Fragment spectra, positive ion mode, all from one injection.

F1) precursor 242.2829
242.2839[100] [precursor]
142.1591[11] [C9H20N+ loss of C7H16]
186.2242[5]
57.0706[1] [C4H9+ loss of C12H27N]
226.1818[1]
71.0862[1] [C5H11+ loss of C11H25N]
59.8889[1]
ID: The ion is C16H36N+. Class: Organonitrogen compounds. Confidence 1.00. Elutes at 7.0 min.

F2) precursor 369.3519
369.3516[100] [precursor]
147.1169[74] [C11H15+]
161.1326[57] [C12H17+]
135.1170[50] [C10H15+]
109.1012[42] [C8H13+]
95.0855[42] [C7H11+]
81.0699[29] [C6H9+]
83.0857[22] [C6H11+]
133.1010[21] [C10H13+]
175.1481[20] [C13H19+ loss of C14H26]
ID: The ion is C27H45+. Class: Steroids and steroid derivatives. Confidence 1.00. Elutes at 8.9 min.

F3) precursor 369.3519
369.3516[100] [precursor]
147.1169[85] [C11H15+]
161.1324[62] [C12H17+]
124.0870[58]
109.1012[57] [C8H13+]
95.0856[52] [C7H11+]
135.1170[46] [C10H15+]
81.0700[39] [C6H9+]
175.1484[29] [C13H19+ loss of C14H26]
149.1328[28] [C11H17+]
ID: The ion is C27H45+. Class: Steroids and steroid derivatives. Confidence 1.00. Elutes at 7.9 min.
Structure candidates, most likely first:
- Cholestan-3-One, CC(C)CCCC(C)C1CCC2C3CCC4CC(=O)CCC4(C)C3CCC12C as [M+H-H2O]+ 0.18
- 5-beta-cholestan-3-beta,6-beta-diol, CC(C)CCCC(C)C1CCC2C3CC(O)C4CC(O)CCC4(C)C3CCC12C as [M+H-2H2O]+ 0.07
- 5beta-cholestane-3alpha,7alpha-diol, CC(C)CCCC(C)C1CCC2C3C(O)CC4CC(O)CCC4(C)C3CCC12C as [M+H-2H2O]+ 0.06
- 5alpha-Hydroxycholesterol, CC(C)CCCC(C)C1CCC2C3CCC4(O)CC(O)CCC4(C)C3CCC12C as [M+H-2H2O]+ 0.06
- CC(C)CCCC(C)C1CCC2C3CCC4CC(O)CC(O)C4(C)C3CCC12C as [M+H-2H2O]+ 0.05
- other 0.58

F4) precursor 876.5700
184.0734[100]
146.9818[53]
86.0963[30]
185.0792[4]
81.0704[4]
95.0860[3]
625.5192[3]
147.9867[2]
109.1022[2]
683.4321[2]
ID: No annotation. Elutes at 7.2 min.

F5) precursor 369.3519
369.3517[100] [precursor]
147.1170[74] [C11H15+]
161.1325[55] [C12H17+]
109.1013[49] [C8H13+]
135.1169[44] [C10H15+]
95.0856[44] [C7H11+]
81.0700[29] [C6H9+]
175.1484[25] [C13H19+ loss of C14H26]
83.0856[25] [C6H11+]
215.1799[20] [C16H23+ loss of C11H22]
ID: The ion is C27H45+. Class: Steroids and steroid derivatives. Confidence 1.00. Elutes at 8.0 min.

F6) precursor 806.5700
184.0733[100] [C5H15NO4P+]
86.0964[15] [C5H12N+]
146.9818[12]
185.0768[5]
124.9998[4] [C2H6O4P+]
60.0812[2]
ID: [M+H]+ of PC 38:6, C46H80NO8P. Confidence 0.96. Elutes at 7.3 min.

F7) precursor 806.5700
184.0733[100] [C5H15NO4P+]
86.0964[17] [C5H12N+]
146.9818[12]
124.9998[5] [C2H6O4P+]
185.0768[5]
60.0811[2]
ID: [M+H]+ of PC 38:6, C46H80NO8P. Confidence 0.97. Elutes at 7.5 min.

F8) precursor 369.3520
369.3517[100] [precursor]
147.1170[78] [C11H15+]
161.1324[64] [C12H17+]
135.1170[55] [C10H15+]
95.0854[50] [C7H11+]
109.1012[49] [C8H13+]
81.0700[34] [C6H9+]
83.0856[30] [C6H11+]
175.1505[26]
121.1013[25] [C9H13+]
ID: The ion is C27H45+. Class: Steroids and steroid derivatives. Confidence 1.00. Elutes at 8.2 min.

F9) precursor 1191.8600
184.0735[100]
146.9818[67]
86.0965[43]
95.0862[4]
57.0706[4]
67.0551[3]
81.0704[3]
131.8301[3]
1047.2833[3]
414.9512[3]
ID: Not annotated. Elutes at 7.0 min.

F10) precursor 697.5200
86.0964[100] [C5H12N+]
514.4596[93]
146.9820[72] [C2H5NaO4P+]
638.4531[56] [C34H66NNaO6P+ loss of C3H9N]
515.4643[36]
639.4662[21]
685.2527[6]
165.8232[6]
151.8239[5]
126.9590[5]
ID: [M+Na]+ of SM 32:1;O2, C37H75N2O6P. Confidence 0.96. Elutes at 7.4 min.

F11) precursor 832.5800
184.0735[100] [C5H15NO4P+]
86.0964[22] [C5H12N+]
146.9818[18]
124.9999[6] [C2H6O4P+]
185.0768[4]
60.0812[3]
649.5133[3]
ID: Likely formula C48H82NO8P ([M+H]+, ion C48H83NO8P+). Class: Glycerophospholipids. Confidence 0.98. Elutes at 6.9 min.

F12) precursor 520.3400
184.0734[100] [C5H15NO4P+]
86.0964[13] [C5H12N+]
104.1069[11] [C5H14NO+]
185.0770[5]
125.0000[5] [C2H6O4P+]
60.0811[3]
ID: Level 3: LPC 18:2 | C26H50NO7P | [M+H]+. Elutes at 7.7 min.

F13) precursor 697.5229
86.0964[100] [C5H12N+]
514.4584[96] [C32H61NNaO2+ loss of C5H14NO4P]
146.9818[87] [C2H5NaO4P+]
638.4498[53] [C34H66NNaO6P+ loss of C3H9N]
515.4596[52]
639.4675[21]
697.5308[14] [precursor]
515.3899[7]
71.0735[7]
585.1176[6]
ID: [M+Na]+ of SM 32:1;O2, C37H75N2O6P. Confidence 0.97. Elutes at 7.0 min.

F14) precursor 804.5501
184.0733[100] [C5H15NO4P+]
86.0964[18] [C5H12N+]
146.9818[12]
124.9999[7] [C2H6O4P+]
185.0769[4]
60.0811[3]
ID: Likely formula C46H78NO8P ([M+H]+, ion C46H79NO8P+). Class: Glycerophospholipids. Confidence 0.98. Elutes at 7.6 min.

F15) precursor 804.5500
184.0734[100] [C5H15NO4P+]
146.9818[25]
86.0964[23] [C5H12N+]
124.9999[5] [C2H6O4P+]
621.4845[3]
81.0700[3]
60.0811[2]
95.0854[2]
67.0545[2]
ID: [M+H]+ of PC 38:7, C46H78NO8P. Confidence 0.92. Elutes at 7.3 min.

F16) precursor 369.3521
369.3513[100] [precursor]
147.1170[79] [C11H15+]
161.1325[58] [C12H17+]
109.1013[50] [C8H13+]
95.0856[48] [C7H11+]
81.0700[41] [C6H9+]
135.1170[35] [C10H15+]
175.1482[26] [C13H19+ loss of C14H26]
149.1327[25] [C11H17+]
123.1169[23] [C9H15+]
ID: The ion is C27H45+. Class: Steroids and steroid derivatives. Confidence 1.00. Elutes at 8.7 min.

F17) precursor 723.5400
86.0964[100] [C5H12N+]
146.9818[76] [C2H5NaO4P+]
540.4763[71]
542.4903[44]
664.4674[36] [C36H68NNaO6P+ loss of C3H9N]
666.4806[29] [C36H70NNaO6P+ loss of C3H7N]
541.4774[26]
665.4666[19] [C35H67N2NaO6P+ loss of C4H10]
71.0736[5]
95.0862[5] [C7H11+]
ID: Likely formula C39H77N2O6P ([M+Na]+, ion C39H77N2NaO6P+). Class: Sphingolipids. Confidence 0.97. Elutes at 7.2 min.

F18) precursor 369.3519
369.3512[100] [precursor]
147.1170[69] [C11H15+]
161.1324[57] [C12H17+]
135.1169[47] [C10H15+]
109.1012[44] [C8H13+]
95.0855[43] [C7H11+]
81.0700[31] [C6H9+]
175.1484[23] [C13H19+ loss of C14H26]
149.1328[22] [C11H17+]
83.0856[22] [C6H11+]
ID: The ion is C27H45+. Class: Steroids and steroid derivatives. Confidence 1.00. Elutes at 8.4 min.

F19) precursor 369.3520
369.3515[100] [precursor]
147.1169[85] [C11H15+]
161.1324[60] [C12H17+]
135.1168[49] [C10H15+]
109.1012[46] [C8H13+]
95.0854[44] [C7H11+]
81.0700[41] [C6H9+]
149.1326[26] [C11H17+]
83.0856[25] [C6H11+]
175.1482[24] [C13H19+ loss of C14H26]
ID: The ion is C27H45+. Class: Steroids and steroid derivatives. Confidence 1.00. Elutes at 8.5 min.

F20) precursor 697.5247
514.4606[100]
86.0972[99] [C5H12N+]
146.9818[82] [C2H5NaO4P+]
638.4531[54] [C34H66NNaO6P+ loss of C3H9N]
515.4620[37]
639.4530[35]
639.3738[6]
474.4757[6]
132.8745[5]
ID: [M+Na]+ of SM 32:1;O2, C37H75N2O6P. Confidence 0.98. Elutes at 6.9 min.

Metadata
Source: Homo sapiens
MS platform: Q Exactive
Preparation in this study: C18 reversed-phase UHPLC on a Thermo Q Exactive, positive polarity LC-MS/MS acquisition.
Material: blood plasma
Method: C18 RP-UHPLC, positive mode, Q Exactive
Study: ONR HumanStudy
